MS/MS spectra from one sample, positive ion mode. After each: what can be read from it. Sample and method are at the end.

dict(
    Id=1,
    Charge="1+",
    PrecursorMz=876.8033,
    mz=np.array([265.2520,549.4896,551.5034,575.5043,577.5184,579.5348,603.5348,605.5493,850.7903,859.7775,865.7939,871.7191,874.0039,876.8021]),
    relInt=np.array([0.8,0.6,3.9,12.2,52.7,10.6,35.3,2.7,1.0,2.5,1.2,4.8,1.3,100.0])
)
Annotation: Assigned ions: 603.5348 C39H71O4+, 577.5184 C37H69O4+. Lipid: TG 52:2 (C55H102O6, [M+NH4]+). Observed at 634 s.

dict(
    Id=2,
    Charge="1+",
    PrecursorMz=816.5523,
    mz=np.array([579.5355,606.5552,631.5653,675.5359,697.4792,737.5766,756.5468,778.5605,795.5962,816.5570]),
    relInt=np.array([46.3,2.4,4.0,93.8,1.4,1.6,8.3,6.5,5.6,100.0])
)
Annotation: Assigned ions: 631.5653 C41H75O4+, 579.5355 C37H71O4+. phosphatidylethanolamine; PE 42:8; C47H78NO8P; [M+H]+. Observed at 389 s.

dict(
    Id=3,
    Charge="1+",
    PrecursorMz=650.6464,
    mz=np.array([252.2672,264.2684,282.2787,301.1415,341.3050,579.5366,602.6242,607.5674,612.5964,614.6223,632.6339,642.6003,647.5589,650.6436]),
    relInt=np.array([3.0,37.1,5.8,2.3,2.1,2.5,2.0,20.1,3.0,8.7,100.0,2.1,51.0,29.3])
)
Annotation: [M+H]+ of Cer 18:1;O2/24:0, C42H83NO3 (rule-based lipid annotation). Observed at 532 s.

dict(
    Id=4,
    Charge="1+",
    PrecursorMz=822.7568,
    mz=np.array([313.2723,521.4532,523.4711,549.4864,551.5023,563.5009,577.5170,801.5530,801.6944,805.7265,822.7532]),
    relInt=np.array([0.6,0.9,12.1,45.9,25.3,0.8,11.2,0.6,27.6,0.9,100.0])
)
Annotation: Level 3: TG 48:1 | C51H96O6 | [M+NH4]+. Observed at 618 s.

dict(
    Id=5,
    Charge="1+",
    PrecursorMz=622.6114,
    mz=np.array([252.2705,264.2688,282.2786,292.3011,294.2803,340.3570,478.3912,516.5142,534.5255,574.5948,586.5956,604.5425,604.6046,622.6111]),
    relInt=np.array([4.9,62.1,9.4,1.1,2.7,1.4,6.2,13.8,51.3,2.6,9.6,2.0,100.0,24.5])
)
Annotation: Cer 18:1;O2/22:0, C40H79NO3, [M+H]+; ceramide by its class-specific fragments. Observed at 507 s.

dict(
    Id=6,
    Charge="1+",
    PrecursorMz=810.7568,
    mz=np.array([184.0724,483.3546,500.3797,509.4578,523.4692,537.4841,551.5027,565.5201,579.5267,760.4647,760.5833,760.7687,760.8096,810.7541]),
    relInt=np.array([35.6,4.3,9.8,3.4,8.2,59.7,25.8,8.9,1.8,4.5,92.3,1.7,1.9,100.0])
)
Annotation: Lipid: TG 47:0 (C50H96O6, [M+NH4]+). Observed at 623 s.

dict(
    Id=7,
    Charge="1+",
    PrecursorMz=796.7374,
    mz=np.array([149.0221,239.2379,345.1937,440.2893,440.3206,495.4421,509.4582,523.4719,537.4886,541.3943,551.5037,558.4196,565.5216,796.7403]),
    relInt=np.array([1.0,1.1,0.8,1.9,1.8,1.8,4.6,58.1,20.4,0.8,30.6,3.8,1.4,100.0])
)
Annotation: triacylglycerol; TG 46:0; C49H94O6; [M+NH4]+. Observed at 613 s.

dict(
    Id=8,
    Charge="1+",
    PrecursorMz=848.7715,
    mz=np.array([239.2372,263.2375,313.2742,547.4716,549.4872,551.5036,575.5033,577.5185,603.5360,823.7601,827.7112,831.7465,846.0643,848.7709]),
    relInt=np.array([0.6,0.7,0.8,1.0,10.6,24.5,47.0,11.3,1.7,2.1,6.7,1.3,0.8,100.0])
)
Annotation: triacylglycerol; TG 50:2; C53H98O6; [M+NH4]+. Observed at 621 s.

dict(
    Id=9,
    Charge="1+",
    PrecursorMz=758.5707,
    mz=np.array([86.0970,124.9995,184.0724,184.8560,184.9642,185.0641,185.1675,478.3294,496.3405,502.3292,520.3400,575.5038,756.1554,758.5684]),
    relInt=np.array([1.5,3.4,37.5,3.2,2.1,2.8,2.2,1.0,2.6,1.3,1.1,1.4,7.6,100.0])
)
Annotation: Main product ions: 496.3405 C24H51NO7P+, 184.0724 C5H15NO4P+, 124.9995 C2H6O4P+. Fragments are those of a phosphatidylcholine. Mass fits PC 34:2, C42H80NO8P, as [M+H]+. Observed at 368 s.

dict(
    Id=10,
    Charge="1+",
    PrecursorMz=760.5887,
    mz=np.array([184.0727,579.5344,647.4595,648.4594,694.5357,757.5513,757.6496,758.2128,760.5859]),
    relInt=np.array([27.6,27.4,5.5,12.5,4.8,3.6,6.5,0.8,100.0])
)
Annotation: Assigned ions: 694.5357 C37H77NO8P+, 648.4594 C34H67NO8P+, 647.4595 C35H68O8P+, 579.5344 C37H71O4+, 184.0727 C5H15NO4P+. Lipid: PC 34:1 (C42H82NO8P, [M+H]+). Observed at 542 s.

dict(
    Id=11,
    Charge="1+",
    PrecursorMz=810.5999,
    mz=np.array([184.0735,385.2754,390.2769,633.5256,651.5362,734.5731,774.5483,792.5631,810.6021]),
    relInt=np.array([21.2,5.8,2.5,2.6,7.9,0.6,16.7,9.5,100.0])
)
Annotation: PC 38:4, C46H84NO8P, [M+H]+; phosphatidylcholine by its class-specific fragments. Observed at 396 s.

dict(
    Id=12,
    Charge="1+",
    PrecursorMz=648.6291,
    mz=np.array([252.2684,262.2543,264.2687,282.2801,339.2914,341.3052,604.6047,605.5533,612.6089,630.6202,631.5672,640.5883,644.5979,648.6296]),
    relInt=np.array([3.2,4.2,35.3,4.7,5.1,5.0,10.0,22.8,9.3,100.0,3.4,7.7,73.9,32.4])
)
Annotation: Main product ions: 630.6202 C42H80NO2+, 612.6089 C42H78NO+, 604.6047 C40H78NO2+, 264.2687 C18H34N+. Fragments are those of a ceramide. Mass fits Cer 18:1;O2/24:1, C42H81NO3, as [M+H]+. Observed at 508 s.

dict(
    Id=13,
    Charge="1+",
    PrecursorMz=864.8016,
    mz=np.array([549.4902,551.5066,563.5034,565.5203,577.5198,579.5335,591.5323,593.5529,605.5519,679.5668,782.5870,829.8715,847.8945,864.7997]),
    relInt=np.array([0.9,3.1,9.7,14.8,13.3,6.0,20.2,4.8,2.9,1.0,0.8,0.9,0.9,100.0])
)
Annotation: Lipid: TG 51:1 (C54H102O6, [M+NH4]+). Sum composition; the individual chains are not resolved. Observed at 641 s.

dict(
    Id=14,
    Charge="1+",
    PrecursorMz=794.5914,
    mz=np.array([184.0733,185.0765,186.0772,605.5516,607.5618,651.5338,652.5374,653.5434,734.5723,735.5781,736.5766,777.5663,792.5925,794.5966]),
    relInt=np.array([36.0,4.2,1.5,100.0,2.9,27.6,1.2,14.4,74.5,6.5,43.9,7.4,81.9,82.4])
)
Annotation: The ion is C42H85NO10P+. Likely class: Glycerophospholipids. Confidence 0.98. Observed at 386 s.

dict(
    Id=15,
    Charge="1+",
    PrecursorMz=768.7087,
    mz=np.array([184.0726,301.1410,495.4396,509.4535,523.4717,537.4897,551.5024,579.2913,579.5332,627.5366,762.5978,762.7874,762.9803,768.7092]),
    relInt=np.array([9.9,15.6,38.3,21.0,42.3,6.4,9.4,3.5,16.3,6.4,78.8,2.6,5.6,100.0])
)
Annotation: Fragments: 523.4717 C33H63O4+, 509.4535 C32H61O4+, 495.4396 C31H59O4+. Level 3: TG 44:0 | C47H90O6 | [M+NH4]+. Sum composition; the individual chains are not resolved. Observed at 598 s.

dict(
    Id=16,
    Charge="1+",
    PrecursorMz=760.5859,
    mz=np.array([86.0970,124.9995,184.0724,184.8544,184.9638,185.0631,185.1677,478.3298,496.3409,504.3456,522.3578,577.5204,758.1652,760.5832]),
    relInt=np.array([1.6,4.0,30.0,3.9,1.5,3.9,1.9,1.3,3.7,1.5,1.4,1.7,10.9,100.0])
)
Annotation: [M+H]+ of PC 34:1, C42H82NO8P (rule-based lipid annotation). Observed at 394 s.

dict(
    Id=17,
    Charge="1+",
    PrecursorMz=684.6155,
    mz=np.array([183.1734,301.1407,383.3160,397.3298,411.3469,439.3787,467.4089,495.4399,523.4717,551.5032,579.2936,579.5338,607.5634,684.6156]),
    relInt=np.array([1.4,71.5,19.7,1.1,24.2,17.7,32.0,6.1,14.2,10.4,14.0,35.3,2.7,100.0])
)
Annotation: Peaks explained: 579.5338 C37H71O4+, 523.4717 C33H63O4+, 467.4089 C29H55O4+, 439.3787 C27H51O4+, 411.3469 C25H47O4+, 383.3160 C23H43O4+. Lipid: TG 38:0 (C41H78O6, [M+NH4]+). Only the total of carbons and double bonds is known. Observed at 546 s.

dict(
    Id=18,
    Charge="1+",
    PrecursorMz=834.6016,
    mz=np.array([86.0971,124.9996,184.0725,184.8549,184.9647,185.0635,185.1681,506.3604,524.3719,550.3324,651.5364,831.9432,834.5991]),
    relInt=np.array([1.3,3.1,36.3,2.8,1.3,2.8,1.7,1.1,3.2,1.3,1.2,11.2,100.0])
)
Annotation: Level 3: PC 40:6 | C48H84NO8P | [M+H]+. Only the total of carbons and double bonds is known. Observed at 399 s.

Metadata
Species: Mus musculus
This injection: genotype: ABCA1/ABCG1 double knockout, RPE specific (Tyrosinase Cre); time: 1 year old; sex: male; material: retinal tissue; method: QTOF positive mode
Data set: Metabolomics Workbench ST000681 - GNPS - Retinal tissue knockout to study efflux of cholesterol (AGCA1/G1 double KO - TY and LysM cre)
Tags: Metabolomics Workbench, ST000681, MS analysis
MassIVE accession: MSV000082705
